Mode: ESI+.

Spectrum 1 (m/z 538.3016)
98.060; 50 C5H8NO+
110.096; 11 C7H12N+
128.107; 12 C7H14NO+
154.086; 35 C8H12NO2+
208.133; 16 C12H18NO2+
268.154; 19 C14H22NO4+
316.227; 37 C20H30NO2+
442.258; 17 C26H36NO5+ (loss of C2H8O4)
460.268; 25 C26H38NO6+ (loss of C2H6O3)
478.279; 100 C26H40NO7+ (loss of C2H4O2)
Ion formula C28H44NO9+; adduct and structure open. Estimated probability 1.00. It comes off at 6.7 min.

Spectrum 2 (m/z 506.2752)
98.060; 92 C5H8NO+
99.044; 19 C5H7O2+
110.097; 32 C7H12N+
128.107; 44 C7H14NO+
133.101; 15
154.086; 77 C8H12NO2+
208.134; 20 C12H18NO2+
268.155; 19 C14H22NO4+
428.244; 15 C25H34NO5+ (loss of C2H6O3)
446.254; 100 C25H36NO6+ (loss of C2H4O2)
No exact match. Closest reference: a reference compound, CC(=O)OC(C)C=CC(=O)NC1CC(C)C(CC=C(C)C=CC2OC(C)(O)CC3(CO3)C2O)OC1C ([M+H-2H2O]+ 472.2694), shifted by +34.0055 (+H2O2). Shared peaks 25, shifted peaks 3. That gives C27H40NO8+. The link is tentative. It comes off at 6.9 min.

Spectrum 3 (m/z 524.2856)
98.060; 100 C5H8NO+
110.096; 19 C7H12N+
128.107; 26 C7H14NO+
154.086; 74 C8H12NO2+
208.133; 25 C12H18NO2+
268.155; 25 C14H22NO4+
318.207; 22 C19H28NO3+
428.243; 18 C25H34NO5+ (loss of C2H8O4)
446.254; 66 C25H36NO6+ (loss of C2H6O3)
464.264; 53 C25H38NO7+ (loss of C2H4O2)
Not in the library, but it fragments like a known compound (CC(=O)OC(C)C=CC(=O)NC1CC(C)C(CC=C(C)C=CC2OC(C)(O)CC3(CO3)C2O)OC1C) offset by +15.9949 = +O. 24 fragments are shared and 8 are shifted. Formula C27H41NO9, [M+H]+. The scaffold is a hypothesis. It comes off at 6.7 min.

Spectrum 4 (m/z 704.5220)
81.071; 11
83.087; 7
95.087; 15
97.103; 4
109.103; 7
121.103; 4
123.119; 4
135.119; 4
294.285; 4
563.514; 100 C33H72O4P+
Ion formula C38H75NO8P+; adduct and structure open. Likely class: Glycerophospholipids. Estimated probability 0.91. It comes off at 6.7 min.

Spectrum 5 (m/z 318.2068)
81.070; 29 C6H9+
93.070; 17 C7H9+
95.085; 11 C7H11+
98.060; 100 C5H8NO+
105.070; 12 C8H9+
107.085; 16 C8H11+
119.085; 13 C9H11+
121.101; 15 C9H13+
145.101; 26 C11H13+
318.208; 20 C19H28NO3+ (precursor)
Ion formula C19H28NO3+; adduct and structure open. Estimated probability 0.99. It comes off at 6.5 min.

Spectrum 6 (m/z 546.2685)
98.060; 15 C5H8NO+
340.188; 46 C19H27NNaO3+
354.204; 10 C20H29NNaO3+
396.215; 11
408.215; 25
440.241; 11
446.254; 11 C25H36NO6+
468.236; 31 C25H35NNaO6+ (loss of C2H6O3)
486.246; 96 C25H37NNaO7+ (loss of C2H4O2)
546.267; 100 C27H41NNaO9+ (precursor)
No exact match. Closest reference: a known compound, CC(=O)OC(C)C=CC(=O)NC1CC(C)C(CC=C(C)C=CC2OC(C)(O)CC3(CO3)C2O)OC1C ([M+Na]+ 530.2724), shifted by +15.9949 (+O). (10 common, 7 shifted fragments) So [M+Na]+ of C27H41NO9. The formula is firmer than the structure. It comes off at 6.7 min.

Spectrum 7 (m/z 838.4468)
155.081; 11 C7H11N2O2+
183.149; 20 C10H19N2O+
185.091; 16 C8H13N2O3+
337.223; 27
365.217; 14
429.214; 23
457.208; 20
577.298; 18 C27H41N6O8+
793.422; 34 C40H57N8O9+ (loss of CH3NO)
821.417; 100 C41H57N8O10+ (loss of NH3)
Ion C41H60N9O10+, likely [M+NH4]+ of C41H56N8O10; structure open. Estimated probability 0.92. It comes off at 6.6 min.

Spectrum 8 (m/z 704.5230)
81.071; 10
83.087; 6
95.087; 14
97.103; 4
109.103; 7
121.103; 3
135.119; 5
294.285; 4
563.406; 3
563.514; 100 C33H72O4P+
Ion formula C38H75NO8P+; adduct and structure open. Likely class: Glycerophospholipids. Estimated probability 0.91. It comes off at 6.6 min.

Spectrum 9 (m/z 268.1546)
55.054; 36 C4H7+
69.070; 38 C5H9+
91.054; 13 C7H7+
96.081; 44 C6H10N+
98.060; 21 C5H8NO+
99.044; 100 C5H7O2+
109.065; 14 C7H9O+
110.096; 89 C7H12N+
128.107; 68 C7H14NO+
136.062; 69
Ion formula C14H22NO4+; adduct and structure open. May be an in-source fragment. Estimated probability 0.98. It comes off at 6.8 min.

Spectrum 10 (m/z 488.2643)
95.049; 74 C6H7O+
98.060; 96 C5H8NO+
99.044; 25 C5H7O2+
110.096; 31 C7H12N+
128.107; 51 C7H14NO+
154.086; 78 C8H12NO2+
208.133; 23 C12H18NO2+
318.207; 45 C19H28NO3+
412.249; 29 C25H34NO4+ (loss of C2H4O3)
430.259; 100 C25H36NO5+ (loss of C2H2O2)
Ion formula C27H38NO7+; adduct and structure open. Estimated probability 0.99. It comes off at 6.7 min.

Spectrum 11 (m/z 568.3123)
98.060; 83 C5H8NO+
99.044; 69 C5H7O2+
150.091; 17 C9H12NO+
154.086; 36 C8H12NO2+
208.133; 20 C12H18NO2+
268.155; 28 C14H22NO4+
332.222; 100 C20H30NO3+
458.254; 20 C26H36NO6+
476.265; 20 C26H38NO7+ (loss of C3H8O3)
508.290; 93 C27H42NO8+ (loss of C2H4O2)
Ion formula C29H46NO10+; adduct and structure open. Estimated probability 1.00. It comes off at 6.7 min.

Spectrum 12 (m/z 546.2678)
98.060; 13 C5H8NO+
340.189; 43 C19H27NNaO3+
354.204; 11 C20H29NNaO3+
396.215; 11
408.215; 28
414.226; 7
446.254; 10 C25H36NO6+
468.236; 29 C25H35NNaO6+ (loss of C2H6O3)
486.246; 100 C25H37NNaO7+ (loss of C2H4O2)
546.267; 100 C27H41NNaO9+ (precursor)
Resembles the [M+Na]+ spectrum of a known compound (CC(=O)OC(C)C=CC(=O)NC1CC(C)C(CC=C(C)C=CC2OC(C)(O)CC3(CO3)C2O)OC1C, m/z 530.2724); the precursor differs by +O. (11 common, 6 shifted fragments) Ion C27H41NNaO9+, neutral C27H41NO9. Treat the relationship as a lead only. It comes off at 6.8 min.

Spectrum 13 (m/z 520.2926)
98.060; 100 C5H8NO+
99.044; 23 C5H7O2+
110.096; 23 C7H12N+
128.107; 34 C7H14NO+
150.091; 21 C9H12NO+
154.086; 50 C8H12NO2+
208.134; 20 C12H18NO2+
268.155; 25 C14H22NO4+
442.260; 26 C26H36NO5+ (loss of C2H6O3)
460.271; 76 C26H38NO6+ (loss of C2H4O2)
Ion formula C28H42NO8+; adduct and structure open. Estimated probability 1.00. It comes off at 6.5 min.

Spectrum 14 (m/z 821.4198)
155.081; 30 C7H11N2O2+
183.150; 49 C10H19N2O+
185.092; 35 C8H13N2O3+
337.225; 58
365.219; 26
429.216; 54
457.211; 37
577.299; 25
793.426; 53 C40H57N8O9+ (loss of CO)
821.421; 100 C41H57N8O10+ (precursor)
Ion C41H57N8O10+, likely [M+H]+ of C41H56N8O10; structure open. Estimated probability 0.97. It comes off at 6.6 min.

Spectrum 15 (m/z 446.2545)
98.060; 73 C5H8NO+
99.044; 43 C5H7O2+
110.096; 17 C7H12N+
128.107; 13 C7H14NO+
136.075; 14 C8H10NO+
150.091; 25 C9H12NO+
154.086; 41 C8H12NO2+
208.133; 100 C12H18NO2+
428.245; 33 C25H34NO5+ (loss of H2O)
446.257; 39 C25H36NO6+ (precursor)
Ion formula C25H36NO6+; adduct and structure open. Estimated probability 1.00. It comes off at 6.5 min.

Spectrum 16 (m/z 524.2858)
98.060; 100 C5H8NO+
99.044; 17 C5H7O2+
128.107; 27 C7H14NO+
154.086; 71 C8H12NO2+
208.133; 31 C12H18NO2+
268.155; 27 C14H22NO4+
318.206; 20 C19H28NO3+
428.244; 32 C25H34NO5+ (loss of C2H8O4)
446.254; 77 C25H36NO6+ (loss of C2H6O3)
464.264; 50 C25H38NO7+ (loss of C2H4O2)
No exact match. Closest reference: a known compound, CC(=O)OC(C)C=CC(=O)NC1CC(C)C(CC=C(C)C=CC2OC(C)(O)CC3(CO3)C2O)OC1C ([M+H]+ 508.2905), shifted by +15.9949 (+O). (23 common, 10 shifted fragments) Ion C27H42NO9+, neutral C27H41NO9. Treat the relationship as a lead only. It comes off at 6.6 min.

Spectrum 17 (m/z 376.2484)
79.054; 54 C6H7+
91.054; 19 C7H7+
98.060; 100 C5H8NO+
105.070; 22 C8H9+
107.085; 47 C8H11+
119.086; 26 C9H11+
147.117; 22 C11H15+
154.086; 25 C8H12NO2+
161.133; 28 C12H17+
316.228; 76 C20H30NO2+ (loss of C2H4O2)
Ion formula C22H34NO4+; adduct and structure open. Estimated probability 1.00. It comes off at 6.7 min.

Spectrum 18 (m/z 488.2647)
98.060; 100 C5H8NO+
99.044; 52 C5H7O2+
110.096; 58 C7H12N+
126.091; 29 C7H12NO+
128.107; 73 C7H14NO+
154.086; 87 C8H12NO2+
208.133; 24 C12H18NO2+
268.155; 26 C14H22NO4+
348.217; 23 C20H30NO4+
428.244; 56 C25H34NO5+ (loss of C2H4O2)
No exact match. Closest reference: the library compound, CC(=O)OC(C)C=CC(=O)NC1CC(C)C(CC=C(C)C=CC2OC(C)(O)CC3(CO3)C2O)OC1C ([M+H-2H2O]+ 472.2694), shifted by +15.9949 (+O). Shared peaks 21, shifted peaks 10. Ion formula C27H38NO7+. The formula is firmer than the structure. It comes off at 6.8 min.

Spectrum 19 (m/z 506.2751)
98.060; 100 C5H8NO+
99.044; 28 C5H7O2+
110.097; 29 C7H12N+
128.107; 35 C7H14NO+
154.086; 70 C8H12NO2+
208.133; 39 C12H18NO2+
268.155; 27 C14H22NO4+
410.235; 23
428.244; 32 C25H34NO5+ (loss of C2H6O3)
446.254; 68 C25H36NO6+ (loss of C2H4O2)
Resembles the [M+H-H2O]+ spectrum of a known compound (CC(=O)OC(C)C=CC(=O)NC1CC(C)C(CC=C(C)C=CC2OC(C)(O)CC3(CO3)C2O)OC1C, m/z 490.2799); the precursor differs by +O. 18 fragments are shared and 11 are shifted. Ion formula C27H40NO8+. The formula is firmer than the structure. It comes off at 6.5 min.

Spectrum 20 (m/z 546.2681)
98.060; 13 C5H8NO+
340.188; 37 C19H27NNaO3+
370.199; 10 C20H29NNaO4+
371.202; 14 C26H27O2+
396.215; 9 C22H31NNaO4+
408.215; 15 C23H31NNaO4+
446.254; 12 C25H36NO6+
468.239; 24 C27H34NO6+ (loss of H7NaO3)
486.248; 89
546.269; 100 C27H41NNaO9+ (precursor)
Ion C27H41NNaO9+, likely [M+Na]+ of C27H41NO9; structure open. Likely class: Fatty Acyls. Estimated probability 0.99. It comes off at 6.6 min.
Ranked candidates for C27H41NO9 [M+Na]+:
CC(=O)OC(C)C=CC(=O)NC1CC(C)C(CC=C(C)C=CC2OC(C)(O)C(O)C3(CO3)C2O)OC1C 0.28
other 0.72

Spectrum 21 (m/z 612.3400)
98.060; 65 C5H8NO+
128.107; 24 C7H14NO+
154.086; 58 C8H12NO2+
201.076; 22 C9H13O5+
208.133; 22 C12H18NO2+
268.154; 32 C14H22NO4+
316.227; 100 C20H30NO2+
442.259; 43
460.269; 36 C26H38NO6+
552.316; 74 C29H46NO9+ (loss of C2H4O2)
Ion formula C31H50NO11+; adduct and structure open. Estimated probability 0.99. It comes off at 6.7 min.

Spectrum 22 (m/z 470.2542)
98.060; 93 C5H8NO+
99.044; 47 C5H7O2+
109.028; 39 C6H5O2+
109.065; 100 C7H9O+
126.091; 37 C7H12NO+
150.092; 42 C9H12NO+
154.086; 62 C8H12NO2+
189.091; 39 C12H13O2+
313.180; 50 C20H25O3+
410.234; 75 C25H32NO4+ (loss of C2H4O2)
Ion formula C27H36NO6+; adduct and structure open. Estimated probability 0.98. It comes off at 6.5 min.

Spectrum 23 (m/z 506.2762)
98.060; 97 C5H8NO+
99.044; 22 C5H7O2+
110.096; 31 C7H12N+
128.107; 46 C7H14NO+
133.101; 15
154.086; 81 C8H12NO2+
208.133; 23 C12H18NO2+
268.154; 21 C14H22NO4+
428.245; 16 C25H34NO5+ (loss of C2H6O3)
446.253; 100 C25H36NO6+ (loss of C2H4O2)
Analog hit: a known compound | CC(=O)OC(C)C=CC(=O)NC1CC(C)C(CC=C(C)C=CC2OC(C)(O)CC3(CO3)C2O)OC1C | [M+H-2H2O]+ | delta +34.0055 | +H2O2. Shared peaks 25, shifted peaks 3. Ion formula C27H40NO8+. The scaffold is a hypothesis. It comes off at 6.7 min.

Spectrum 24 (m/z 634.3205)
171.062; 6 C6H12NaO4+
338.208; 12 C20H29NNaO2+
394.236; 15 C23H33NNaO3+
398.231; 7
454.257; 7 C25H37NNaO5+
460.267; 14
504.256; 50 C25H39NNaO8+
530.308; 25 C28H45NNaO7+
574.298; 50 C29H45NNaO9+ (loss of C2H4O2)
634.320; 100 C31H49NNaO11+ (precursor)
Ion C31H49NNaO11+, likely [M+Na]+ of C31H49NO11; structure open. Estimated probability 0.98. It comes off at 6.5 min.

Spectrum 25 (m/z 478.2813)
81.033; 10 C5H5O+
98.060; 58 C5H8NO+
119.085; 10 C9H11+
150.091; 13 C9H12NO+
154.086; 27 C8H12NO2+
159.116; 10 C12H15+
180.138; 12 C11H18NO+
208.133; 30 C12H18NO2+
316.227; 24 C20H30NO2+
478.280; 100 C26H40NO7+ (precursor)
Ion formula C26H40NO7+; adduct and structure open. Estimated probability 0.99. It comes off at 6.9 min.

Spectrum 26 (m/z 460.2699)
81.070; 15 C6H9+
98.060; 100 C5H8NO+
107.085; 13 C8H11+
110.096; 12 C7H12N+
136.076; 13 C8H10NO+
145.101; 17 C11H13+
154.087; 27 C8H12NO2+
159.117; 15 C12H15+
208.133; 23 C12H18NO2+
460.271; 78 C26H38NO6+ (precursor)
Ion formula C26H38NO6+; adduct and structure open. Estimated probability 1.00. It comes off at 6.9 min.

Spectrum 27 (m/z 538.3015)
98.060; 86 C5H8NO+
110.096; 25 C7H12N+
128.107; 29 C7H14NO+
154.086; 60 C8H12NO2+
180.138; 23 C11H18NO+
208.133; 29 C12H18NO2+
268.155; 34 C14H22NO4+
316.228; 81 C20H30NO2+
460.269; 34 C26H38NO6+ (loss of C2H6O3)
478.280; 100 C26H40NO7+ (loss of C2H4O2)
Ion C28H44NO9+, likely [M+H]+ of C28H43NO9; structure open. Estimated probability 0.95. It comes off at 6.5 min.
Ranked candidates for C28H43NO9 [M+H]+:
CC(=O)OC(C)C=CC(=O)NC1CC(C)C(CC=C(C)C=CC2CC(O)(CO)CC(CC(=O)O)O2)OC1C (in silico) 0.06
CCC(=O)OC(C)C=CC(=O)NC1CC(C)C(CC=C(C)C=CC2OC(C)(O)C(O)C3(CO3)C2O)OC1C 0.06
CC(=O)OC(C)C=CC(=O)NC1CC(C)C(CC=C(C)C=CC2OC(CC(=O)O)CC(CO)C2O)OC1C 0.04
other 0.84

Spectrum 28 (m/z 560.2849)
98.060; 8 C5H8NO+
185.042; 10 C6H10NaO5+
316.227; 9 C20H30NO2+
338.209; 41 C20H29NNaO2+
394.236; 13 C23H33NNaO3+
398.231; 77 C22H33NNaO4+
430.220; 32 C22H33NNaO6+
458.251; 8 C24H37NNaO6+
500.261; 51 C26H39NNaO7+ (loss of C2H4O2)
560.282; 100 C28H43NNaO9+ (precursor)
Ion C28H43NNaO9+, likely [M+Na]+ of C28H43NO9; structure open. Estimated probability 0.99. It comes off at 6.7 min.
Ranked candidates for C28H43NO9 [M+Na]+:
CC(=O)OC(C)C=CC(=O)NC1CC(C)C(CC=C(C)C=CC2CC(O)(CO)CC(CC(=O)O)O2)OC1C (in silico) 0.12
CC(=O)OC(C)C=CC(=O)NC1CC(C)C(CC=C(C)C=CC2CC(C)(O)CC(O)(CC(=O)O)O2)OC1C 0.09
COC(=O)CC1CC(O)C(O)C(C=CC(C)=CCC2OC(C)C(NC(=O)C=CC(C)OC(C)=O)CC2C)O1 0.03
other 0.76

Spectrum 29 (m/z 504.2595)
98.060; 37 C5H8NO+
99.044; 15 C5H7O2+
110.096; 16 C7H12N+
128.107; 17 C7H14NO+
136.076; 12 C8H10NO+
154.086; 21 C8H12NO2+
175.075; 100 C11H11O2+
208.133; 18 C12H18NO2+
268.155; 17 C14H22NO4+
444.239; 15 C25H34NO6+ (loss of C2H4O2)
Ion formula C27H38NO8+; adduct and structure open. Estimated probability 0.94. It comes off at 6.5 min.

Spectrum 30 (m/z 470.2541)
98.060; 36 C5H8NO+
99.044; 17 C5H7O2+
109.065; 100 C7H9O+
126.091; 41 C7H12NO+
154.086; 35 C8H12NO2+
203.107; 34 C13H15O2+
206.118; 20 C12H16NO2+
217.122; 25 C14H17O2+
313.180; 17 C20H25O3+
410.233; 34 C25H32NO4+ (loss of C2H4O2)
Ion formula C27H36NO6+; adduct and structure open. Estimated probability 0.98. It comes off at 6.7 min.

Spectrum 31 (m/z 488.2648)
98.060; 100 C5H8NO+
99.044; 60 C5H7O2+
109.065; 41 C7H9O+
110.096; 51 C7H12N+
128.107; 51 C7H14NO+
154.086; 76 C8H12NO2+
189.091; 51 C12H13O2+
208.133; 45 C12H18NO2+
410.233; 40 C25H32NO4+ (loss of C2H6O3)
428.243; 68 C25H34NO5+ (loss of C2H4O2)
Ion formula C27H38NO7+; adduct and structure open. Estimated probability 1.00. It comes off at 6.5 min.

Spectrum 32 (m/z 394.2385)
98.060; 100 C5H8NO+
110.096; 19 C7H12N+
154.086; 23 C8H12NO2+
159.081; 18 C11H11O+
183.081; 13 C13H11O+
185.096; 76 C13H13O+
197.096; 12 C14H13O+
208.133; 37 C12H18NO2+
225.128; 19 C16H17O+
394.239; 55 C25H32NO3+ (precursor)
Ion formula C25H32NO3+; adduct and structure open. This ion alone may not settle the call. Estimated probability 0.92. It comes off at 6.8 min.

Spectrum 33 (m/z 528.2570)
98.060; 6 C5H8NO+
208.133; 6 C12H18NO2+
289.105; 4 C14H18NaO5+
326.173; 10 C18H25NNaO3+
340.188; 4 C19H27NNaO3+
398.194; 38 C21H29NNaO5+
438.225; 11 C24H33NNaO5+ (loss of C3H6O3)
450.226; 12
468.235; 68 C25H35NNaO6+ (loss of C2H4O2)
528.256; 100 C27H39NNaO8+ (precursor)
Ion C27H39NNaO8+, likely [M+Na]+ of C27H39NO8; structure open. Estimated probability 0.98. It comes off at 6.7 min.

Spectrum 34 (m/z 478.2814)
98.060; 50 C5H8NO+
107.085; 7 C8H11+
145.101; 7 C11H13+
150.091; 10 C9H12NO+
154.086; 16 C8H12NO2+
161.132; 7 C12H17+
208.133; 19 C12H18NO2+
316.228; 14 C20H30NO2+
460.269; 8 C26H38NO6+ (loss of H2O)
478.280; 100 C26H40NO7+ (precursor)
Ion formula C26H40NO7+; adduct and structure open. Estimated probability 0.99. It comes off at 6.7 min.

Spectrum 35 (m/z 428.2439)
81.033; 17 C5H5O+
98.060; 100 C5H8NO+
110.096; 19 C7H12N+
131.086; 14 C10H11+
136.076; 22 C8H10NO+
145.101; 14 C11H13+
153.054; 19 C8H9O3+
154.086; 71 C8H12NO2+
208.134; 24 C12H18NO2+
428.245; 49 C25H34NO5+ (precursor)
Ion formula C25H34NO5+; adduct and structure open. Estimated probability 1.00. It comes off at 6.7 min.

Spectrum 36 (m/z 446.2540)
98.060; 100 C5H8NO+
99.044; 12 C5H7O2+
107.085; 10 C8H11+
110.096; 20 C7H12N+
128.107; 13 C7H14NO+
133.101; 14 C10H13+
145.100; 10 C11H13+
154.086; 39 C8H12NO2+
208.133; 19 C12H18NO2+
446.254; 94 C25H36NO6+ (precursor)
Ion formula C25H36NO6+; adduct and structure open. Estimated probability 1.00. It comes off at 6.7 min.

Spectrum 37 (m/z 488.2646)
98.060; 96 C5H8NO+
99.044; 49 C5H7O2+
110.096; 63 C7H12N+
126.091; 21 C7H12NO+
128.107; 85 C7H14NO+
154.086; 100 C8H12NO2+
208.133; 30 C12H18NO2+
268.155; 26 C14H22NO4+
410.233; 22 C25H32NO4+ (loss of C2H6O3)
428.244; 67 C25H34NO5+ (loss of C2H4O2)
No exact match. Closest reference: a known compound, CC(=O)OC(C)C=CC(=O)NC1CC(C)C(CC=C(C)C=CC2OC(C)(O)CC3(CO3)C2O)OC1C ([M+H-2H2O]+ 472.2694), shifted by +15.9949 (+O). (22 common, 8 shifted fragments) Ion formula C27H38NO7+. The scaffold is a hypothesis. It comes off at 6.9 min.

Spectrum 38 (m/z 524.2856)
98.060; 100 C5H8NO+
110.096; 18 C7H12N+
128.107; 26 C7H14NO+
154.086; 74 C8H12NO2+
208.133; 24 C12H18NO2+
268.155; 29 C14H22NO4+
318.207; 19 C19H28NO3+
428.244; 21 C25H34NO5+ (loss of C2H8O4)
446.254; 67 C25H36NO6+ (loss of C2H6O3)
464.264; 53 C25H38NO7+ (loss of C2H4O2)
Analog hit: a known compound | CC(=O)OC(C)C=CC(=O)NC1CC(C)C(CC=C(C)C=CC2OC(C)(O)CC3(CO3)C2O)OC1C | [M+H]+ | delta +15.9949 | +O. 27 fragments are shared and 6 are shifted. Ion C27H42NO9+, neutral C27H41NO9. Treat the relationship as a lead only. It comes off at 6.6 min.

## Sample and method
Sample origin: Burkholderia
Acquired on: Orbitrap ID-X
Study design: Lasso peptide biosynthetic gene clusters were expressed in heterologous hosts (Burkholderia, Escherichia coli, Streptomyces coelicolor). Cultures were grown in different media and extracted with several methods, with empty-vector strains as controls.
This injection: method: Orbitrap ID-X LC-MS/MS; extract: butanol; medium: M9
Title: Non-targeted LC-MS/MS of culture extract of heterologous lasso peptide production strains
Accession: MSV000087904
